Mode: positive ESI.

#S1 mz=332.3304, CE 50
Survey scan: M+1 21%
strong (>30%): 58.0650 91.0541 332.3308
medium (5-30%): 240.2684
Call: [M]+ of C23H42N: Benzyl-dimethyl-tetradecylammonium, CCCCCCCCCCCCCC[N+](C)(C)Cc1ccccc1, or an isomer much like it. Class: Benzene and substituted derivatives. Retention time: 222 s.
Assigned peaks: 58.0650 C3H8N+; 91.0541 C7H7+; 240.2684 C16H34N+ (loss of C7H8); 332.3308 C23H42N+ precursor
Candidates for C23H42N [M]+, with the chance of each: Benzyl-dimethyl-tetradecylammonium, CCCCCCCCCCCCCC[N+](C)(C)Cc1ccccc1, p=97%; other, p=3%

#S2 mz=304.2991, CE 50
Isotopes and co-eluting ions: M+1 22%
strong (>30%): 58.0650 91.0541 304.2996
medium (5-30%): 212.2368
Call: Composition C21H38N+; not identified further. Class: Benzene and substituted derivatives. Retention time: 222 s.
Assigned peaks: 58.0650 C3H8N+; 91.0541 C7H7+; 212.2368 C14H30N+ (loss of C7H8); 304.2996 C21H38N+ precursor

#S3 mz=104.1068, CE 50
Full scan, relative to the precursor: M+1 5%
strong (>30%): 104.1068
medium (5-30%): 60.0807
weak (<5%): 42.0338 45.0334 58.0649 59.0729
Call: Composition C5H14NO+; not identified further. Class: Organonitrogen compounds. Retention time: 223 s.
Assigned peaks: 42.0338 C2H4N+ (loss of C3H10O); 45.0334 C2H5O+ (loss of C3H9N); 58.0649 C3H8N+ (loss of C2H6O); 60.0807 C3H10N+ (loss of C2H4O); 104.1068 C5H14NO+ precursor

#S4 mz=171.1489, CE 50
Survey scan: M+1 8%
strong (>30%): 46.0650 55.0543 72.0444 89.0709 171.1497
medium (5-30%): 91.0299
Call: 3-Cyclohexyl-1,1-dimethylurea, CN(C)C(=O)NC1CCCCC1; C9H18N2O, [M+H]+. No standard was run. Class: Organic carbonic acids and derivatives. Retention time: 225 s.
Assigned peaks: 46.0650 C2H8N+; 55.0543 C4H7+; 72.0444 C3H6NO+ (loss of C6H13N); 89.0709 C3H9N2O+ (loss of C6H10); 171.1497 C9H19N2O+ precursor
Candidates for C9H18N2O [M+H]+, with the chance of each: 3-Cyclohexyl-1,1-dimethylurea, CN(C)C(=O)NC1CCCCC1, p=91%; other, p=9%

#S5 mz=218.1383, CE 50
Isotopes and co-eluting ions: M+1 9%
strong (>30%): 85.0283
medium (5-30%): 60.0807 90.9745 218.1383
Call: Composition C10H20NO4+; not identified further. Retention time: 225 s.
Assigned peaks: 60.0807 C3H10N+; 85.0283 C4H5O2+; 218.1383 C10H20NO4+ precursor

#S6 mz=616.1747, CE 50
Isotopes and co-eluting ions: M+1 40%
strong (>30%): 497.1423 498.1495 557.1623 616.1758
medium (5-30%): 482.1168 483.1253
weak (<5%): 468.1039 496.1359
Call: Not annotated. Retention time: 225 s.

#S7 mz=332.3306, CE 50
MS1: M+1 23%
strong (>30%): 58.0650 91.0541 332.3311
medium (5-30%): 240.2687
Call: [M]+ of C23H42N: Benzyl-dimethyl-tetradecylammonium, CCCCCCCCCCCCCC[N+](C)(C)Cc1ccccc1, or an isomer much like it. Class: Benzene and substituted derivatives. Retention time: 226 s.
Assigned peaks: 58.0650 C3H8N+; 91.0541 C7H7+; 240.2687 C16H34N+ (loss of C7H8); 332.3311 C23H42N+ precursor
Candidates for C23H42N [M]+, with the chance of each: Benzyl-dimethyl-tetradecylammonium, CCCCCCCCCCCCCC[N+](C)(C)Cc1ccccc1, p=97%; other, p=3%

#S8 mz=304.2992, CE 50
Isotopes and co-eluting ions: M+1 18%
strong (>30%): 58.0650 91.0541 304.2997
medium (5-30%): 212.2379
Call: [M]+ of C21H38N: Benzododecinium, CCCCCCCCCCCC[N+](C)(C)Cc1ccccc1, or an isomer much like it. Class: Benzene and substituted derivatives. Retention time: 226 s.
Assigned peaks: 58.0650 C3H8N+; 91.0541 C7H7+; 212.2379 C14H30N+ (loss of C7H8); 304.2997 C21H38N+ precursor
Candidates for C21H38N [M]+, with the chance of each: Benzododecinium, CCCCCCCCCCCC[N+](C)(C)Cc1ccccc1, p=97%; other, p=3%

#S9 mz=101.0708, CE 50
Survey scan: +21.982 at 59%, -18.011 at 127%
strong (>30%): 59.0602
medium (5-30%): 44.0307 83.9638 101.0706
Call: Composition C4H9N2O+; not identified further. Retention time: 226 s.
Assigned peaks: 59.0602 C2H7N2+ (loss of C2H2O); 101.0706 C4H9N2O+ precursor

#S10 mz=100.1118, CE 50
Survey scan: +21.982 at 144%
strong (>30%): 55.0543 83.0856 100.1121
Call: Composition C6H14N+; not identified further. Retention time: 227 s.
Assigned peaks: 55.0543 C4H7+ (loss of C2H7N); 83.0856 C6H11+ (loss of NH3); 100.1121 C6H14N+ precursor

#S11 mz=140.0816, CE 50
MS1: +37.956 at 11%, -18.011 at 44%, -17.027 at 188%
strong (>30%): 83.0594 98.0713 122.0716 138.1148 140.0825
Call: Ion C6H10N3O+, likely [M+H]+ of C6H9N3O; structure open. Retention time: 227 s.
Assigned peaks: 83.0594 C4H7N2+ (loss of C2H3NO); 98.0713 C4H8N3+ (loss of C2H2O); 122.0716 C6H8N3+ (loss of H2O); 140.0825 C6H10N3O+ precursor
Candidates for C6H9N3O [M+H]+, with the chance of each: 4-Amino-5-hydroxymethyl-2-methylpyrimidine, Cc1ncc(CO)c(=N)[nH]1, p=33%; other, p=67%

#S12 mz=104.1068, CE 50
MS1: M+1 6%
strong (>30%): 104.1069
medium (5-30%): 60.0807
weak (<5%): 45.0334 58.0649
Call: Choline, C[N+](C)(C)CCO; C5H14NO, [M]+. No standard was run. Class: Organonitrogen compounds. Retention time: 227 s.
Assigned peaks: 45.0334 C2H5O+ (loss of C3H9N); 58.0649 C3H8N+ dimethyliminium; 60.0807 C3H10N+ protonated trimethylamine; 104.1069 C5H14NO+ precursor
Candidates for C5H14NO [M]+, with the chance of each: Choline, C[N+](C)(C)CCO, p=94%; other, p=6%

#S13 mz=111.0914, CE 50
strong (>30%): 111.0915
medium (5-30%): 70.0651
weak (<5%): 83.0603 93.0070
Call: Composition C6H11N2+; not identified further. Retention time: 228 s.
Assigned peaks: 70.0651 C4H8N+ (loss of C2H3N); 83.0603 C4H7N2+ (loss of C2H4); 111.0915 C6H11N2+ precursor

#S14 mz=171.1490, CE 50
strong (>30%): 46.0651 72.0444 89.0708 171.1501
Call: Ion C9H19N2O+, likely [M+H]+ of C9H18N2O; structure open. Class: Organic carbonic acids and derivatives. Retention time: 229 s.
Assigned peaks: 46.0651 C2H8N+; 72.0444 C3H6NO+ (loss of C6H13N); 89.0708 C3H9N2O+ (loss of C6H10); 171.1501 C9H19N2O+ precursor
Candidates for C9H18N2O [M+H]+, with the chance of each: 3-Cyclohexyl-1,1-dimethylurea, CN(C)C(=O)NC1CCCCC1, p=16%; other, p=84%

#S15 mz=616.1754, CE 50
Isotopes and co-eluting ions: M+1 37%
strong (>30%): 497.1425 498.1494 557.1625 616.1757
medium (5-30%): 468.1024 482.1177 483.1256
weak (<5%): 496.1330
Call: No annotation. Retention time: 230 s.

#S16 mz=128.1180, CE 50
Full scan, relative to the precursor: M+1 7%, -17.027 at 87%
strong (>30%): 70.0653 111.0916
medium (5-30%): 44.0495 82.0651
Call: Composition C6H14N3+; not identified further. Retention time: 230 s.
Assigned peaks: 44.0495 C2H6N+ (loss of C4H8N2); 70.0653 C4H8N+ (loss of C2H6N2); 82.0651 C5H8N+ (loss of CH6N2); 111.0916 C6H11N2+ (loss of NH3)

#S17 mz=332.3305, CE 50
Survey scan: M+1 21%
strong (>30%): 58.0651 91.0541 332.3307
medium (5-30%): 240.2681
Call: [M]+ of C23H42N: Benzyl-dimethyl-tetradecylammonium, CCCCCCCCCCCCCC[N+](C)(C)Cc1ccccc1, or an isomer much like it. Class: Benzene and substituted derivatives. Retention time: 231 s.
Assigned peaks: 58.0651 C3H8N+; 91.0541 C7H7+; 240.2681 C16H34N+ (loss of C7H8); 332.3307 C23H42N+ precursor
Candidates for C23H42N [M]+, with the chance of each: Benzyl-dimethyl-tetradecylammonium, CCCCCCCCCCCCCC[N+](C)(C)Cc1ccccc1, p=97%; other, p=3%

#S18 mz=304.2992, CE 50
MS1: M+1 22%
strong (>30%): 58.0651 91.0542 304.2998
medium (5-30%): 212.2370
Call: [M]+ of C21H38N: Benzododecinium, CCCCCCCCCCCC[N+](C)(C)Cc1ccccc1, or an isomer much like it. Class: Benzene and substituted derivatives. Retention time: 231 s.
Assigned peaks: 58.0651 C3H8N+; 91.0542 C7H7+; 212.2370 C14H30N+ (loss of C7H8); 304.2998 C21H38N+ precursor
Candidates for C21H38N [M]+, with the chance of each: Benzododecinium, CCCCCCCCCCCC[N+](C)(C)Cc1ccccc1, p=97%; other, p=3%

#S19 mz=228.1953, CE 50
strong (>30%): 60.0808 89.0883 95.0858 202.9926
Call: Composition C13H26NO2+; not identified further. Retention time: 231 s.
Assigned peaks: 60.0808 C3H10N+; 95.0858 C7H11+

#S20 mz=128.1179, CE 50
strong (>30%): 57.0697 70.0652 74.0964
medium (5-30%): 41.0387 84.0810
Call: Ion C6H14N3+, likely [M+H]+ of C6H13N3; structure open. Retention time: 231 s.
Assigned peaks: 41.0387 C3H5+ (loss of C3H9N3); 57.0697 C4H9+ (loss of C2H5N3); 70.0652 C4H8N+ (loss of C2H6N2); 74.0964 C4H12N+ (loss of C2H2N2); 84.0810 C5H10N+ (loss of CH4N2)

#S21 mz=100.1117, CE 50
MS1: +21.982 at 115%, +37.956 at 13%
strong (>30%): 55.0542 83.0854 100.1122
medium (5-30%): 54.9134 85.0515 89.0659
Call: Composition C6H14N+; not identified further. Retention time: 232 s.
Assigned peaks: 55.0542 C4H7+ (loss of C2H7N); 83.0854 C6H11+ (loss of NH3); 100.1122 C6H14N+ precursor

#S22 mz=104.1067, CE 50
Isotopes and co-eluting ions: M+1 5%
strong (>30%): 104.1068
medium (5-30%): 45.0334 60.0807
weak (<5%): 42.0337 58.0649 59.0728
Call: Choline, C[N+](C)(C)CCO; C5H14NO, [M]+. No standard was run. Class: Organonitrogen compounds. Retention time: 234 s.
Assigned peaks: 42.0337 C2H4N+ (loss of C3H10O); 45.0334 C2H5O+ (loss of C3H9N); 58.0649 C3H8N+ dimethyliminium; 60.0807 C3H10N+ protonated trimethylamine; 104.1068 C5H14NO+ precursor
Candidates for C5H14NO [M]+, with the chance of each: Choline, C[N+](C)(C)CCO, p=94%; other, p=6%

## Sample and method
Acquired on: Thermo Orbitrap Exploris 240
Run details: run type: pooled QC; chromatography: HILIC; Atlantis Premier BEH Z-HILIC (100 x 2.1mm, 1.7um); material: Red blood cells
Project: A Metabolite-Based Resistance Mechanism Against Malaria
